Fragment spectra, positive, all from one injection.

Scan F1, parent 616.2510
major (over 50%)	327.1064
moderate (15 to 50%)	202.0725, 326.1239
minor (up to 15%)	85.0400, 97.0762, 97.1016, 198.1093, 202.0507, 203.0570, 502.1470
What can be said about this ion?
No confident match or formula. Retention 7.5 min.

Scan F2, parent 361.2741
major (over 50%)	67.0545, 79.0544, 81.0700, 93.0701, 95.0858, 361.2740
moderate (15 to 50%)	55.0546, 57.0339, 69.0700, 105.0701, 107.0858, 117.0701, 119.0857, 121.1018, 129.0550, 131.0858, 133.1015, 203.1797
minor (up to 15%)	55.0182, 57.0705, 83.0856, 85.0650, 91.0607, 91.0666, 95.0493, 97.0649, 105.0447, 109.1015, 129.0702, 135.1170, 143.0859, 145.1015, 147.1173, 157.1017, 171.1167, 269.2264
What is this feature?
The ion is C23H37O3+. Estimated probability 1.00. Retention 7.2 min.
Fragment ions: m/z 361.2740 C23H37O3+ (precursor) | m/z 269.2264 C20H29+ (C3H8O3 lost) | m/z 203.1797 C15H23+ (C8H14O3 lost) | m/z 171.1167 C13H15+ (C10H22O3 lost) | m/z 157.1017 C12H13+ | m/z 147.1173 C11H15+ | m/z 145.1015 C11H13+ | m/z 143.0859 C11H11+ | m/z 135.1170 C10H15+ | m/z 133.1015 C10H13+ | m/z 131.0858 C10H11+ | m/z 129.0702 C10H9+ | m/z 129.0550 C6H9O3+ | m/z 121.1018 C9H13+ | m/z 119.0857 C9H11+ | m/z 117.0701 C9H9+ | m/z 109.1015 C8H13+ | m/z 107.0858 C8H11+ | m/z 105.0701 C8H9+ | m/z 97.0649 C6H9O+ | m/z 95.0858 C7H11+ | m/z 95.0493 C6H7O+ | m/z 93.0701 C7H9+ | m/z 85.0650 C5H9O+ | m/z 83.0856 C6H11+ | m/z 81.0700 C6H9+ | m/z 79.0544 C6H7+ | m/z 69.0700 C5H9+ | m/z 67.0545 C5H7+ | m/z 57.0705 C4H9+ | m/z 57.0339 C3H5O+ | m/z 55.0546 C4H7+ | m/z 55.0182 C3H3O+

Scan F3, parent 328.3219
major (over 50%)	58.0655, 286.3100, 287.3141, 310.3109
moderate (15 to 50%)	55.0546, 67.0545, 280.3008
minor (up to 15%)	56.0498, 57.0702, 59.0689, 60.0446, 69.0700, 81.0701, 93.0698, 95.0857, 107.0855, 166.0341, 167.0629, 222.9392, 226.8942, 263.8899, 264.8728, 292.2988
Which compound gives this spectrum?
Likely formula C20H41NO2 ([M+H]+, ion C20H42NO2+). Estimated probability 0.93. Retention 7.1 min.
Structure candidates for C20H41NO2 [M+H]+, most likely first: 26% N,N-Dimethylsphingosine, CCCCCCCCCCCCCC=CC(O)C(CO)N(C)C | 18% 2-(ethylamino)octadec-4-ene-1,3-diol, CCCCCCCCCCCCCC=CC(O)C(CO)NCC | 5% 3-amino-5-methylnonadec-5-ene-1,4-diol, CCCCCCCCCCCCCC=C(C)C(O)C(N)CCO | 4% 2-(hydroxymethyl)-4-tetradecylpiperidin-3-ol, CCCCCCCCCCCCCCC1CCNC(CO)C1O | 47% none of these
Fragment ions: m/z 310.3109 C20H40NO+ (H2O lost) | m/z 292.2988 C20H38N+ (2 H2O lost) | m/z 286.3100 C18H40NO+ (C2H2O lost) | m/z 280.3008 C19H38N+ (CH4O2 lost) | m/z 107.0855 C8H11+ | m/z 95.0857 C7H11+ | m/z 93.0698 C7H9+ | m/z 81.0701 C6H9+ | m/z 69.0700 C5H9+ | m/z 67.0545 C5H7+ | m/z 60.0446 C2H6NO+ | m/z 58.0655 C3H8N+ | m/z 57.0702 C4H9+ | m/z 56.0498 C3H6N+ | m/z 55.0546 C4H7+

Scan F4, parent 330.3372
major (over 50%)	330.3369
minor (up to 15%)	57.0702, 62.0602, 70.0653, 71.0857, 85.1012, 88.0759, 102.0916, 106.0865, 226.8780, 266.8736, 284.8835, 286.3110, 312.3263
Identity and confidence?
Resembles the [M+H]+ spectrum of Lauryldiethanolamine (CCCCCCCCCCCCN(CCO)CCO, m/z 274.2741); the precursor differs by +C4H8. That gives C20H43NO2 ([M+H]+). Most simply C4H8 more (longer chain), position undetermined. Retention 7.0 min.
Fragment ions: m/z 330.3369 C20H44NO2+ (precursor) | m/z 312.3263 C20H42NO+ (H2O lost) | m/z 286.3110 C18H40NO+ (C2H4O lost) | m/z 106.0865 C4H12NO2+ | m/z 102.0916 C5H12NO+ | m/z 88.0759 C4H10NO+ | m/z 85.1012 C6H13+ | m/z 71.0857 C5H11+ | m/z 70.0653 C4H8N+ | m/z 62.0602 C2H8NO+ | m/z 57.0702 C4H9+

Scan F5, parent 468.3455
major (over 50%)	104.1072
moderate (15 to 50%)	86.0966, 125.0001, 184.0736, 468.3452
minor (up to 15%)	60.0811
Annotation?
The ion is C23H51NO6P+. Class: Glycerophospholipids. May be an in-source fragment. Estimated probability 1.00. Retention 7.5 min.
Fragment ions: m/z 468.3452 C23H51NO6P+ (precursor) | m/z 184.0736 C5H15NO4P+ | m/z 125.0001 C2H6O4P+ | m/z 104.1072 C5H14NO+ | m/z 86.0966 C5H12N+ | m/z 60.0811 C3H10N+

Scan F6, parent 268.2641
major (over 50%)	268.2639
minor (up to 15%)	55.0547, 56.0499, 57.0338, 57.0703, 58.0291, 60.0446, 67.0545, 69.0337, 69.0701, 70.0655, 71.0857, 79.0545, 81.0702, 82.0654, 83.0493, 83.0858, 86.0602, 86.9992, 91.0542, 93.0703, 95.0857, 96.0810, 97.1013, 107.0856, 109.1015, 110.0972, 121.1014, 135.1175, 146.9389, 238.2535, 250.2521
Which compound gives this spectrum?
The ion is C17H34NO+. Estimated probability 1.00. Retention 6.5 min.
Fragment ions: m/z 268.2639 C17H34NO+ (precursor) | m/z 250.2521 C17H32N+ (H2O lost) | m/z 238.2535 C16H32N+ (CH2O lost) | m/z 135.1175 C10H15+ (C7H19NO lost) | m/z 121.1014 C9H13+ (C8H21NO lost) | m/z 110.0972 C7H12N+ (C10H22O lost) | m/z 109.1015 C8H13+ (C9H21NO lost) | m/z 107.0856 C8H11+ (C9H23NO lost) | m/z 97.1013 C7H13+ (C10H21NO lost) | m/z 96.0810 C6H10N+ (C11H24O lost) | m/z 95.0857 C7H11+ (C10H23NO lost) | m/z 93.0703 C7H9+ (C10H25NO lost) | m/z 91.0542 C7H7+ (C10H27NO lost) | m/z 86.0602 C4H8NO+ (C13H26 lost) | m/z 83.0858 C6H11+ (C11H23NO lost) | m/z 83.0493 C5H7O+ (C12H27N lost) | m/z 82.0654 C5H8N+ (C12H26O lost) | m/z 81.0702 C6H9+ (C11H25NO lost) | m/z 79.0545 C6H7+ (C11H27NO lost) | m/z 71.0857 C5H11+ (C12H23NO lost) | m/z 70.0655 C4H8N+ (C13H26O lost) | m/z 69.0701 C5H9+ (C12H25NO lost) | m/z 69.0337 C4H5O+ (C13H29N lost) | m/z 67.0545 C5H7+ | m/z 60.0446 C2H6NO+ | m/z 58.0291 C2H4NO+ | m/z 57.0703 C4H9+ | m/z 57.0338 C3H5O+ | m/z 56.0499 C3H6N+ | m/z 55.0547 C4H7+

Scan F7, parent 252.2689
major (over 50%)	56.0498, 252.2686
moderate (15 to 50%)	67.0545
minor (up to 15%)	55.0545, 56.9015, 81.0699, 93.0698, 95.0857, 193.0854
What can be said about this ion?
The ion is C17H34N+. Estimated probability 0.99. Retention 6.7 min.
Fragment ions: m/z 252.2686 C17H34N+ (precursor) | m/z 95.0857 C7H11+ (C10H23N lost) | m/z 93.0698 C7H9+ (C10H25N lost) | m/z 81.0699 C6H9+ (C11H25N lost) | m/z 67.0545 C5H7+ (C12H27N lost) | m/z 56.0498 C3H6N+ (C14H28 lost) | m/z 55.0545 C4H7+ (C13H27N lost)

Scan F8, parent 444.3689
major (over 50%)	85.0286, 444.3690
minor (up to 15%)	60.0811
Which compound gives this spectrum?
Level 3: CAR 18:0;O | C25H49NO5 | [M+H]+. Retention 7.2 min.
Fragment ions: m/z 444.3690 C25H50NO5+ (precursor) | m/z 85.0286 C4H5O2+ | m/z 60.0811 C3H10N+

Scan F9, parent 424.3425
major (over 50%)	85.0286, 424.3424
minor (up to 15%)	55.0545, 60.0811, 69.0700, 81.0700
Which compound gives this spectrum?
The ion is C25H46NO4+. Class: Fatty Acyls. Estimated probability 1.00. Retention 7.0 min.
Fragment ions: m/z 424.3424 C25H46NO4+ (precursor) | m/z 85.0286 C4H5O2+ | m/z 81.0700 C6H9+ | m/z 69.0700 C5H9+ | m/z 60.0811 C3H10N+ | m/z 55.0545 C4H7+

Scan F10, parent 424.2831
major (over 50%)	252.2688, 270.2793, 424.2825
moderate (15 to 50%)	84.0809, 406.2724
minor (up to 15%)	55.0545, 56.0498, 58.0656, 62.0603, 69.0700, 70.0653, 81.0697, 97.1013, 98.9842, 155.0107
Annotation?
Level 3: related to LPE O-16:1, with -CH2 (-14.0157 Da). Likely C20H42NO6P, observed as [M+H]+. Likely change: one CH2 fewer (demethylated form or lower homolog). The link is tentative. Retention 7.4 min.
Fragment ions: m/z 424.2825 C20H43NO6P+ (precursor) | m/z 406.2724 C20H41NO5P+ (H2O lost) | m/z 270.2793 C17H36NO+ (C3H7O5P lost) | m/z 252.2688 C17H34N+ (C3H9O6P lost) | m/z 155.0107 C3H8O5P+ | m/z 98.9842 H4O4P+ | m/z 97.1013 C7H13+ | m/z 84.0809 C5H10N+ | m/z 81.0697 C6H9+ | m/z 70.0653 C4H8N+ | m/z 69.0700 C5H9+

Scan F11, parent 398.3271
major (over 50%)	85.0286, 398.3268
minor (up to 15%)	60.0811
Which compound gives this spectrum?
The ion is C23H44NO4+. Estimated probability 1.00. Retention 6.9 min.
Fragment ions: m/z 398.3268 C23H44NO4+ (precursor) | m/z 85.0286 C4H5O2+ | m/z 60.0811 C3H10N+

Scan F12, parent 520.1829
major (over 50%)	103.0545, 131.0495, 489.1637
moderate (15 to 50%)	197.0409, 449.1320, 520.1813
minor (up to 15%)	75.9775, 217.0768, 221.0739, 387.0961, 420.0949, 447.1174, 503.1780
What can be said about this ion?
No confident match or formula. Retention 6.6 min.

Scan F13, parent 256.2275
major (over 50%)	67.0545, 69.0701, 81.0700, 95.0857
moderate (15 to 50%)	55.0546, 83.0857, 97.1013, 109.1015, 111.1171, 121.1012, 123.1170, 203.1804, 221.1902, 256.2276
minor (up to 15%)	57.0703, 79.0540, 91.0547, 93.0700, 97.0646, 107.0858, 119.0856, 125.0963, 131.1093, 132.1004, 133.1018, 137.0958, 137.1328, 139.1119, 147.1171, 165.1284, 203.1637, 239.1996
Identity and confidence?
The ion is C15H30NO2+. Estimated probability 1.00. Retention 6.6 min.
Fragment ions: m/z 256.2276 C15H30NO2+ (precursor) | m/z 221.1902 C15H25O+ (H2O + NH3 lost) | m/z 203.1804 C15H23+ (2 H2O + NH3 lost) | m/z 139.1119 C9H15O+ (C6H15NO lost) | m/z 137.1328 C10H17+ (C5H13NO2 lost) | m/z 137.0958 C9H13O+ (C6H17NO lost) | m/z 133.1018 C10H13+ (C5H17NO2 lost) | m/z 125.0963 C8H13O+ (C7H17NO lost) | m/z 123.1170 C9H15+ (C6H15NO2 lost) | m/z 121.1012 C9H13+ (C6H17NO2 lost) | m/z 119.0856 C9H11+ (C6H19NO2 lost) | m/z 111.1171 C8H15+ (C7H15NO2 lost) | m/z 109.1015 C8H13+ (C7H17NO2 lost) | m/z 107.0858 C8H11+ (C7H19NO2 lost) | m/z 97.1013 C7H13+ (C8H17NO2 lost) | m/z 97.0646 C6H9O+ (C9H21NO lost) | m/z 95.0857 C7H11+ (C8H19NO2 lost) | m/z 93.0700 C7H9+ (C8H21NO2 lost) | m/z 91.0547 C7H7+ (C8H23NO2 lost) | m/z 83.0857 C6H11+ (C9H19NO2 lost) | m/z 81.0700 C6H9+ (C9H21NO2 lost) | m/z 79.0540 C6H7+ (C9H23NO2 lost) | m/z 69.0701 C5H9+ (C10H21NO2 lost) | m/z 67.0545 C5H7+ (C10H23NO2 lost) | m/z 57.0703 C4H9+ (C11H21NO2 lost) | m/z 55.0546 C4H7+

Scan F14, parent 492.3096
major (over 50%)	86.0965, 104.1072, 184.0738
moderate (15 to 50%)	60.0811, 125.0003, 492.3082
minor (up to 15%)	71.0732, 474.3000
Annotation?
LPC 16:2, C24H46NO7P, [M+H]+; lysophosphatidylcholine by its class-specific fragments. Retention 6.9 min.
Fragment ions: m/z 492.3082 C24H47NO7P+ (precursor) | m/z 474.3000 C24H45NO6P+ (H2O lost) | m/z 184.0738 C5H15NO4P+ | m/z 125.0003 C2H6O4P+ | m/z 104.1072 C5H14NO+ | m/z 86.0965 C5H12N+ | m/z 60.0811 C3H10N+

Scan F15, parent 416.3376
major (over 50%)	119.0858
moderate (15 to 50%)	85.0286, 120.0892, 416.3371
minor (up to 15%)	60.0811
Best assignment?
Fragments are those of a acylcarnitine. Mass fits CAR 16:0;O, C23H45NO5, as [M+H]+. Retention 6.7 min.
Fragment ions: m/z 416.3371 C23H46NO5+ (precursor) | m/z 119.0858 C9H11+ | m/z 85.0286 C4H5O2+ | m/z 60.0811 C3H10N+

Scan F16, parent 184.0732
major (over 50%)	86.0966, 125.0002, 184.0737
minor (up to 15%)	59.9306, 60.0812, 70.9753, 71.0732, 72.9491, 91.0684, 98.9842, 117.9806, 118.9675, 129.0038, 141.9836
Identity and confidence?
The ion is C5H15NO4P+. Estimated probability 1.00. Retention 7.4 min.
Fragment ions: m/z 184.0737 C5H15NO4P+ (precursor) | m/z 125.0002 C2H6O4P+ (C3H9N lost) | m/z 98.9842 H4O4P+ (C5H11N lost) | m/z 86.0966 C5H12N+ (H3PO4 lost) | m/z 60.0812 C3H10N+ (C2H5O4P lost)

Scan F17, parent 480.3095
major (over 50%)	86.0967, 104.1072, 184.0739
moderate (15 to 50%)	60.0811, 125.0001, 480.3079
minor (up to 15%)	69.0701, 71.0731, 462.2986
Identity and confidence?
Lipid: LPC 15:1 (C23H46NO7P, [M+H]+). Retention 7.0 min.
Fragment ions: m/z 480.3079 C23H47NO7P+ (precursor) | m/z 462.2986 C23H45NO6P+ (H2O lost) | m/z 184.0739 C5H15NO4P+ | m/z 125.0001 C2H6O4P+ | m/z 104.1072 C5H14NO+ | m/z 86.0967 C5H12N+ | m/z 69.0701 C5H9+ | m/z 60.0811 C3H10N+

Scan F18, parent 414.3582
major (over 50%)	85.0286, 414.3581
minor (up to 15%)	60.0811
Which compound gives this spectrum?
Fragments are those of a acylcarnitine. Mass fits CAR 17:0, C24H47NO4, as [M+H]+. The spectrum gives chain length, not branching or attachment site. Retention 7.3 min.
Fragment ions: m/z 414.3581 C24H48NO4+ (precursor) | m/z 85.0286 C4H5O2+ | m/z 60.0811 C3H10N+

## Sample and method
Source: Homo sapiens
Mass spectrometer: Q Exactive
Run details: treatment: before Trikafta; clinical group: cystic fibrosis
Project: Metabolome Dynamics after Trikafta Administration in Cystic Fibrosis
